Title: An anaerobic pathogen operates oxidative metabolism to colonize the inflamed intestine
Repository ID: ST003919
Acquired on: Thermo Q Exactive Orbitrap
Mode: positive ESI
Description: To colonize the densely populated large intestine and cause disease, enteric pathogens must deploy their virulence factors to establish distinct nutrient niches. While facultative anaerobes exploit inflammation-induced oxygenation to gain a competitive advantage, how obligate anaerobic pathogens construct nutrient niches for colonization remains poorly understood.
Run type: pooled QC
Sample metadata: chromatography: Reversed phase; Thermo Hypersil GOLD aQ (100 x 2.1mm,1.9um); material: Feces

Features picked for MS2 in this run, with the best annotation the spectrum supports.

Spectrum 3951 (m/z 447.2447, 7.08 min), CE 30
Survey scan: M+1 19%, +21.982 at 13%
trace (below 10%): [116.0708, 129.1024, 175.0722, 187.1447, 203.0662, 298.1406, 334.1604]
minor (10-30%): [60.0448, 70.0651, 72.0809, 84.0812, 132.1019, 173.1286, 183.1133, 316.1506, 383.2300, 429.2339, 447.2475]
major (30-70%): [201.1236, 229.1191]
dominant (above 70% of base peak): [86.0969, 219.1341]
Likely formula C19H34N4O8 ([M+H]+, ion C19H35N4O8+). Likely class: Polypeptides.
Ranked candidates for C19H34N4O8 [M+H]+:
CCC(C)C(NC(=O)C(CO)NC(=O)C(CC(=O)O)NC(=O)C(N)CC(C)C)C(=O)O (in silico): 0.08
CC(C)CC(N)C(=O)NC(CC(=O)O)C(=O)NC(CO)C(=O)NC(CC(C)C)C(=O)O (in silico): 0.04
not listed: 0.88
Peak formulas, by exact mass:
447.2475 = C19H35N4O8+ (precursor)
429.2339 = C19H33N4O7+ loss of H2O
383.2300 = C18H31N4O5+ loss of CH2O2 + H2O
334.1604 = C13H24N3O7+
316.1506 = C13H22N3O6+
298.1406 = C13H20N3O5+
229.1191 = C10H17N2O4+
219.1341 = C9H19N2O4+
203.0662 = C7H11N2O5+
201.1236 = C9H17N2O3+
187.1447 = C9H19N2O2+
183.1133 = C9H15N2O2+
175.0722 = C6H11N2O4+
173.1286 = C8H17N2O2+
132.1019 = C6H14NO2+
129.1024 = C6H13N2O+
116.0708 = C5H10NO2+
86.0969 = C5H12N+
84.0812 = C5H10N+
72.0809 = C4H10N+
70.0651 = C4H8N+
60.0448 = C2H6NO+

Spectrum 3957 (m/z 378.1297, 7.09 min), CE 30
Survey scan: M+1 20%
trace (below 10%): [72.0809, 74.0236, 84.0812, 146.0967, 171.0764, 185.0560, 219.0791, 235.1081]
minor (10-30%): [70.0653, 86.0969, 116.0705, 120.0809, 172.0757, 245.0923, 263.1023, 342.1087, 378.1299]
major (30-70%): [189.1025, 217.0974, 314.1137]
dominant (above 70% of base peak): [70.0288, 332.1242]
Likely formula C17H19N3O7 ([M+H]+, ion C17H20N3O7+).
Ranked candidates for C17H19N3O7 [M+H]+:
O=C(O)CC(NC(=O)CC1NC(=O)C(Cc2ccccc2)NC1=O)C(=O)O: 0.15
O=C(O)CC1NC(=O)C(CC(=O)O)NC(=O)C(Cc2ccccc2)NC1=O (in silico): 0.04
not listed: 0.81
Peak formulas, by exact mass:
378.1299 = C17H20N3O7+ (precursor)
342.1087 = C17H16N3O5+ loss of 2 H2O
332.1242 = C16H18N3O5+ loss of CH2O2
314.1137 = C16H16N3O4+ loss of CH2O2 + H2O
263.1023 = C13H15N2O4+
245.0923 = C13H13N2O3+
235.1081 = C12H15N2O3+
219.0791 = C14H9N3+•
217.0974 = C12H13N2O2+
189.1025 = C11H13N2O+
185.0560 = C7H9N2O4+
172.0757 = C11H10NO+
171.0764 = C7H11N2O3+
146.0967 = C10H12N+
120.0809 = C8H10N+
116.0705 = C5H10NO2+
86.0969 = C5H12N+
84.0812 = C5H10N+
74.0236 = C2H4NO2+
72.0809 = C4H10N+
70.0653 = C4H8N+
70.0288 = C3H4NO+

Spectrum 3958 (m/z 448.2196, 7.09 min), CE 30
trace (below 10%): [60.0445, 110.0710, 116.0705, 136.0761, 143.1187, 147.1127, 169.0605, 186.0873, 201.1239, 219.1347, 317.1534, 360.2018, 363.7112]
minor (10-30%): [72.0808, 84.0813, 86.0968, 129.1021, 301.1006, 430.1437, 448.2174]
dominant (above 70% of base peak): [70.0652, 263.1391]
Likely formula C21H29N5O6 ([M+H]+, ion C21H30N5O6+).
Ranked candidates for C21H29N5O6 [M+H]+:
CC(NC(=O)C(N)CC(N)=O)C(=O)N1CCCC1C(=O)NC(Cc1ccccc1)C(=O)O (in silico): 0.13
NCC(=O)NC(CCC(N)=O)C(=O)N1CCCC1C(=O)NC(Cc1ccccc1)C(=O)O: 0.10
not listed: 0.77
Peak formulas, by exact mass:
448.2174 = C21H30N5O6+ (precursor)
263.1391 = C14H19N2O3+
201.1239 = C9H17N2O3+
186.0873 = C7H12N3O3+
169.0605 = C7H9N2O3+
143.1187 = C7H15N2O+
136.0761 = C8H10NO+
129.1021 = C6H13N2O+
116.0705 = C5H10NO2+
110.0710 = C5H8N3+
86.0968 = C5H12N+
84.0813 = C5H10N+
72.0808 = C4H10N+
70.0652 = C4H8N+
60.0445 = C2H6NO+

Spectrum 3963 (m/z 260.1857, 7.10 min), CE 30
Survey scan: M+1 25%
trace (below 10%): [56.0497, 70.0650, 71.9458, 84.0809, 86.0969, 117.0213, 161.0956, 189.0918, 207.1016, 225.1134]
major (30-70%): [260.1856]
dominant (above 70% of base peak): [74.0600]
Ion formula probably C13H26NO4+.
Peak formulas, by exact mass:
260.1856 = C13H26NO4+ (precursor)
84.0809 = C5H10N+
74.0600 = C3H8NO+
56.0497 = C3H6N+

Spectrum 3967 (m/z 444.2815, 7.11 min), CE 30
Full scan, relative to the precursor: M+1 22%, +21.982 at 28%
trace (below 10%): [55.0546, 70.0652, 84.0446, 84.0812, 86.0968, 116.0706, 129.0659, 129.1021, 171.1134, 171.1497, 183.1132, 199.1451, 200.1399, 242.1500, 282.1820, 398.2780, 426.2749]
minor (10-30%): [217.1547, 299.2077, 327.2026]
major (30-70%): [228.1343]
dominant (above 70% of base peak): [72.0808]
Likely formula C20H37N5O6 ([M+H]+, ion C20H38N5O6+).
Peak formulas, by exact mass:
327.2026 = C15H27N4O4+
299.2077 = C14H27N4O3+
228.1343 = C10H18N3O3+
217.1547 = C10H21N2O3+
183.1132 = C9H15N2O2+
171.1497 = C9H19N2O+
86.0968 = C5H12N+
84.0812 = C5H10N+
72.0808 = C4H10N+
70.0652 = C4H8N+

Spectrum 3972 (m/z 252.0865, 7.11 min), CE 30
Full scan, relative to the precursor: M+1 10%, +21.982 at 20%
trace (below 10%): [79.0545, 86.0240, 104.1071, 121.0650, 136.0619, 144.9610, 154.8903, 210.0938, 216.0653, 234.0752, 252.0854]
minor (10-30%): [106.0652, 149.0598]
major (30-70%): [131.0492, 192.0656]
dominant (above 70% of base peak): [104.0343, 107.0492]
Likely formula C12H13NO5 ([M+H]+, ion C12H14NO5+).
Ranked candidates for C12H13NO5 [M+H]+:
O=C(O)CC(=O)NC(CC(=O)O)c1ccccc1 (in silico): 0.21
not listed: 0.79
Peak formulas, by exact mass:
252.0854 = C12H14NO5+ (precursor)
192.0656 = C10H10NO3+ loss of C2H4O2
149.0598 = C9H9O2+
131.0492 = C9H7O+
107.0492 = C7H7O+
106.0652 = C7H8N+
104.0343 = C3H6NO3+
86.0240 = C3H4NO2+

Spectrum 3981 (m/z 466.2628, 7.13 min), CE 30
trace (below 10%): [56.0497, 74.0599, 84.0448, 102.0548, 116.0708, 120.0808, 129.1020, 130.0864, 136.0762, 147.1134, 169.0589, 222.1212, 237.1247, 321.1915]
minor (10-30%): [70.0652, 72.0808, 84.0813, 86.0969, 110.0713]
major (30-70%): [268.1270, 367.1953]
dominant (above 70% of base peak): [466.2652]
Likely formula C20H37N5O6 ([M+Na]+, ion C20H37N5NaO6+). This ion alone may not settle the call.
Peak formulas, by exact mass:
466.2652 = C20H37N5NaO6+ (precursor)
367.1953 = C15H28N4NaO5+ loss of C5H9NO
268.1270 = C10H19N3NaO4+
222.1212 = C9H17N3NaO2+
169.0589 = C5H10N2NaO3+
147.1134 = C6H15N2O2+
136.0762 = C8H10NO+
130.0864 = C6H12NO2+
129.1020 = C6H13N2O+
120.0808 = C8H10N+
116.0708 = C5H10NO2+
110.0713 = C5H8N3+
102.0548 = C4H8NO2+
86.0969 = C5H12N+
84.0813 = C5H10N+
84.0448 = C4H6NO+
74.0599 = C3H8NO+
72.0808 = C4H10N+
70.0652 = C4H8N+
56.0497 = C3H6N+

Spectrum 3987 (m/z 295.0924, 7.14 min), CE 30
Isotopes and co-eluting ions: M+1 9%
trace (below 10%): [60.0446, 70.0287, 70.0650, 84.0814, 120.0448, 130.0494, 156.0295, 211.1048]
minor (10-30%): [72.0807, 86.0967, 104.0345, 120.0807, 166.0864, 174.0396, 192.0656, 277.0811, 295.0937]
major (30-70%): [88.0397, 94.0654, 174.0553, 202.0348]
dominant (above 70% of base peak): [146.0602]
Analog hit: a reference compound | CC(=O)NC(CC(=O)c1ccccc1N)C(=O)O | [M+H]+ | delta +43.9898 | +CO2. (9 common, 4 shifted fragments) That gives C13H14N2O6 ([M+H]+). The scaffold is a hypothesis.
Peak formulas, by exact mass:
295.0937 = C13H15N2O6+ (precursor)
277.0811 = C13H13N2O5+ loss of H2O
202.0348 = C7H8NO6+ loss of C6H7N
192.0656 = C10H10NO3+
174.0553 = C10H8NO2+
174.0396 = C6H8NO5+
146.0602 = C9H8NO+
130.0494 = C5H8NO3+
120.0448 = C7H6NO+
104.0345 = C3H6NO3+
94.0654 = C6H8N+
88.0397 = C3H6NO2+
70.0287 = C3H4NO+
60.0446 = C2H6NO+

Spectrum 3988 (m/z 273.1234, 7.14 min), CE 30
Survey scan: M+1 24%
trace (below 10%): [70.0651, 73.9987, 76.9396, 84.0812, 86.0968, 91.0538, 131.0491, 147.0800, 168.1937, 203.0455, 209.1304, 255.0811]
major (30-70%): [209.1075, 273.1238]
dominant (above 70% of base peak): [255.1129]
Likely formula C15H16N2O3 ([M+H]+, ion C15H17N2O3+). Likely class: Carboxylic acids and derivatives.
Peak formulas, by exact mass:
273.1238 = C15H17N2O3+ (precursor)
255.1129 = C15H15N2O2+ loss of H2O
209.1075 = C14H13N2+ loss of CH2O2 + H2O

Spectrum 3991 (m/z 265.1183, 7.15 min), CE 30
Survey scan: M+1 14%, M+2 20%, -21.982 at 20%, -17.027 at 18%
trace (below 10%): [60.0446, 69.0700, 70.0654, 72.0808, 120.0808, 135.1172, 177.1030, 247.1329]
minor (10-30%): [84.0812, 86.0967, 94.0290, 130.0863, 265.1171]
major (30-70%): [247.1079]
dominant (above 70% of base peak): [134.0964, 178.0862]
Ion formula probably C13H17N2O4+.
Peak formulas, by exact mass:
265.1171 = C13H17N2O4+ (precursor)
247.1079 = C13H15N2O3+ loss of H2O
178.0862 = C10H12NO2+ loss of C3H5NO2
177.1030 = C10H13N2O+ loss of C3H4O3
134.0964 = C9H12N+
130.0863 = C6H12NO2+
120.0808 = C8H10N+
94.0290 = C5H4NO+
86.0967 = C5H12N+
84.0812 = C5H10N+
72.0808 = C4H10N+
70.0654 = C4H8N+
69.0700 = C5H9+
60.0446 = C2H6NO+

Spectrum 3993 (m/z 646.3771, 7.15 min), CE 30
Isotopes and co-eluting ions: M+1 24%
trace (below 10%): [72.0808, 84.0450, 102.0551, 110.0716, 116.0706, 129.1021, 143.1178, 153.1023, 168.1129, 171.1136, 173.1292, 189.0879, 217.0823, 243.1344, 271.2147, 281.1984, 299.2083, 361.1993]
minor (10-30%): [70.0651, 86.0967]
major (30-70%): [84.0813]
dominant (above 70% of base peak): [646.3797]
Likely formula C28H51N7O10 ([M+H]+, ion C28H52N7O10+). Likely class: Carboxylic acids and derivatives.
Peak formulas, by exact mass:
646.3797 = C28H52N7O10+ (precursor)
361.1993 = C19H27N3O4+•
299.2083 = C14H27N4O3+
243.1344 = C11H19N2O4+
217.0823 = C8H13N2O5+
173.1292 = C8H17N2O2+
171.1136 = C8H15N2O2+
168.1129 = C8H14N3O+
153.1023 = C8H13N2O+
143.1178 = C7H15N2O+
129.1021 = C6H13N2O+
116.0706 = C5H10NO2+
110.0716 = C5H8N3+
102.0551 = C4H8NO2+
86.0967 = C5H12N+
84.0813 = C5H10N+
84.0450 = C4H6NO+
72.0808 = C4H10N+
70.0651 = C4H8N+

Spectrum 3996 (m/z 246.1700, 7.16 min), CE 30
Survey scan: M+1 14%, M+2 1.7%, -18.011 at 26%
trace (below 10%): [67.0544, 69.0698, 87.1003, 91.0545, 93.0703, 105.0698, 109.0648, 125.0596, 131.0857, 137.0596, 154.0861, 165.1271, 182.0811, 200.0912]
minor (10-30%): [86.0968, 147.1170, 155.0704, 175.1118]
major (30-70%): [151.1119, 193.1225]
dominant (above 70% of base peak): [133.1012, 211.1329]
Ion formula C12H24NO4+; adduct and structure open.
Peak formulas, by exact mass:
211.1329 = C12H19O3+ loss of H2O + NH3
193.1225 = C12H17O2+ loss of 2 H2O + NH3
175.1118 = C12H15O+ loss of H9NO3
165.1271 = C11H17O+ loss of CH7NO3
151.1119 = C10H15O+ loss of C2H9NO3
147.1170 = C11H15+ loss of CH9NO4
133.1012 = C10H13+
131.0857 = C10H11+
109.0648 = C7H9O+
105.0698 = C8H9+
93.0703 = C7H9+
91.0545 = C7H7+
69.0698 = C5H9+
67.0544 = C5H7+

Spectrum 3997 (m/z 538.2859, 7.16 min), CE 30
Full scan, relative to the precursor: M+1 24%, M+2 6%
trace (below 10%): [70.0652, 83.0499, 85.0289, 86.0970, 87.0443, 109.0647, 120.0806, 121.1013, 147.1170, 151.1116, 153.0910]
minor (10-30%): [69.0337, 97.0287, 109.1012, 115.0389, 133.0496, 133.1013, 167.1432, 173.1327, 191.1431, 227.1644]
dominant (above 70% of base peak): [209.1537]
Ion formula C24H44NO12+; adduct and structure open.
Peak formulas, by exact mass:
227.1644 = C13H23O3+
209.1537 = C13H21O2+
191.1431 = C13H19O+
173.1327 = C13H17+
167.1432 = C11H19O+
153.0910 = C9H13O2+
151.1116 = C10H15O+
147.1170 = C11H15+
133.1013 = C10H13+
133.0496 = C5H9O4+
121.1013 = C9H13+
115.0389 = C5H7O3+
109.1012 = C8H13+
109.0647 = C7H9O+
97.0287 = C5H5O2+
87.0443 = C4H7O2+
85.0289 = C4H5O2+
83.0499 = C5H7O+
69.0337 = C4H5O+

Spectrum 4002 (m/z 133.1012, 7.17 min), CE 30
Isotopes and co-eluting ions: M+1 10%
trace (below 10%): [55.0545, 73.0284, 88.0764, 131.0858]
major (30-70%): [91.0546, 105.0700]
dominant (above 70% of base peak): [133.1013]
Ion formula C10H13+; adduct and structure open.
Peak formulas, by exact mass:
133.1013 = C10H13+ (precursor)
105.0700 = C8H9+ loss of C2H4
91.0546 = C7H7+ loss of C3H6
55.0545 = C4H7+ loss of C6H6

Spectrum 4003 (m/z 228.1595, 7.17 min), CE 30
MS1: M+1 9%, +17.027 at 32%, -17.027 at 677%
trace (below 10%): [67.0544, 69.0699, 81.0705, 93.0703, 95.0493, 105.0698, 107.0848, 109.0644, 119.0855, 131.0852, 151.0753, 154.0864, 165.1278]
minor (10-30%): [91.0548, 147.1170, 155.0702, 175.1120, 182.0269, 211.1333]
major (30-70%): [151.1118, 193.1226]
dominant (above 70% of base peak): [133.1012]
Ion formula C12H22NO3+; adduct and structure open.
Peak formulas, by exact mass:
211.1333 = C12H19O3+ loss of NH3
193.1226 = C12H17O2+ loss of H2O + NH3
175.1120 = C12H15O+ loss of 2 H2O + NH3
155.0702 = C8H11O3+ loss of C4H11N
151.1118 = C10H15O+ loss of C2H7NO2
147.1170 = C11H15+ loss of CH7NO3
133.1012 = C10H13+ loss of C2H9NO3
131.0852 = C10H11+ loss of C2H11NO3
119.0855 = C9H11+
105.0698 = C8H9+
93.0703 = C7H9+
91.0548 = C7H7+
81.0705 = C6H9+
69.0699 = C5H9+

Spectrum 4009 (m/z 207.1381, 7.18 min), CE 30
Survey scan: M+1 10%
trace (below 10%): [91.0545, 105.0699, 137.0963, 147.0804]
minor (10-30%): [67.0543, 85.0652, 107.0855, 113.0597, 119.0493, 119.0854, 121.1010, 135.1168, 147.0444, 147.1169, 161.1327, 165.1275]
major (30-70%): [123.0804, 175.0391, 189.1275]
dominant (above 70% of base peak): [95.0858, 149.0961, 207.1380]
Ion formula C13H19O2+; adduct and structure open.
Peak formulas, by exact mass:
207.1380 = C13H19O2+ (precursor)
189.1275 = C13H17O+ loss of H2O
165.1275 = C11H17O+ loss of C2H2O
161.1327 = C12H17+ loss of CH2O2
149.0961 = C10H13O+ loss of C3H6O
147.1169 = C11H15+ loss of C2H4O2
147.0804 = C10H11O+ loss of C3H8O
137.0963 = C9H13O+ loss of C4H6O
135.1168 = C10H15+ loss of C3H4O2
123.0804 = C8H11O+ loss of C5H8O
121.1010 = C9H13+ loss of C4H6O2
119.0854 = C9H11+ loss of C4H8O2
119.0493 = C8H7O+ loss of C5H12O
113.0597 = C6H9O2+ loss of C7H10
107.0855 = C8H11+
105.0699 = C8H9+
95.0858 = C7H11+
91.0545 = C7H7+
85.0652 = C5H9O+
67.0543 = C5H7+

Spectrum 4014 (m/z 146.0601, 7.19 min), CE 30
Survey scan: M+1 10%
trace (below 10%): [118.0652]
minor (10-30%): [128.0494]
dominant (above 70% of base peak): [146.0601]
Ion formula C9H8NO+; adduct and structure open. May be an in-source fragment.
Peak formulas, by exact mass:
146.0601 = C9H8NO+ (precursor)
128.0494 = C9H6N+ loss of H2O
118.0652 = C8H8N+ loss of CO

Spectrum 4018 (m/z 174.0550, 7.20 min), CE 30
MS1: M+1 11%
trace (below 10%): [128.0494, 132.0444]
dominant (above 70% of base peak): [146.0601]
Ion formula C10H8NO2+; adduct and structure open.
Ranked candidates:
(2-oxo-2,3-dihydro-1H-indol-3-yl)acetic acid, O=C(O)CC1C(O)=Nc2ccccc21 as [M+H-H2O]+: 0.30
2-quinolinecarboxylic acid, O=C(O)c1ccc2ccccc2n1 as [M+H]+: 0.10
N-Phenylmaleimide, O=C1C=CC(=O)N1c1ccccc1 as [M+H]+: 0.07
not listed: 0.53
Peak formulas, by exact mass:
146.0601 = C9H8NO+ loss of CO

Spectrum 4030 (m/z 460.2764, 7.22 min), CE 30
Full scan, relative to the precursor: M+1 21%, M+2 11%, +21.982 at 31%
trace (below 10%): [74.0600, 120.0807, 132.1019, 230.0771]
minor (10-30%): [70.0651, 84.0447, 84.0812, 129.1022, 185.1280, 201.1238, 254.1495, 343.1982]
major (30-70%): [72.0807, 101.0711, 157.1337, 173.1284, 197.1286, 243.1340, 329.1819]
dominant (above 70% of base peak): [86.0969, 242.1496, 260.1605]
Likely formula C20H37N5O7 ([M+H]+, ion C20H38N5O7+).
Peak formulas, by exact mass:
343.1982 = C15H27N4O5+
329.1819 = C14H25N4O5+
260.1605 = C11H22N3O4+
254.1495 = C12H20N3O3+
243.1340 = C11H19N2O4+
242.1496 = C11H20N3O3+
230.0771 = C8H12N3O5+
201.1238 = C9H17N2O3+
197.1286 = C10H17N2O2+
185.1280 = C9H17N2O2+
173.1284 = C8H17N2O2+
157.1337 = C8H17N2O+
132.1019 = C6H14NO2+
129.1022 = C6H13N2O+
120.0807 = C8H10N+
101.0711 = C4H9N2O+
86.0969 = C5H12N+
84.0812 = C5H10N+
84.0447 = C4H6NO+
74.0600 = C3H8NO+
72.0807 = C4H10N+
70.0651 = C4H8N+

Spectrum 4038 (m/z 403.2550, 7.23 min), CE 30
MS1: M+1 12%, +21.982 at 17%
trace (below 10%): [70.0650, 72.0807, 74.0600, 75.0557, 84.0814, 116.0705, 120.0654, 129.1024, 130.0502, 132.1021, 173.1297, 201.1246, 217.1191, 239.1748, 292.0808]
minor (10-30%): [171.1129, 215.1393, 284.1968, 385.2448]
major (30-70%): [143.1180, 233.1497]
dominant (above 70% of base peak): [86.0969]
Likely formula C18H34N4O6 ([M+H]+, ion C18H35N4O6+).
Peak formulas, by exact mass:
385.2448 = C18H33N4O5+ loss of H2O
284.1968 = C14H26N3O3+
239.1748 = C13H23N2O2+
233.1497 = C10H21N2O4+
215.1393 = C10H19N2O3+
171.1129 = C8H15N2O2+
143.1180 = C7H15N2O+
132.1021 = C6H14NO2+
116.0705 = C5H10NO2+
86.0969 = C5H12N+
84.0814 = C5H10N+
75.0557 = C2H7N2O+
72.0807 = C4H10N+
70.0650 = C4H8N+
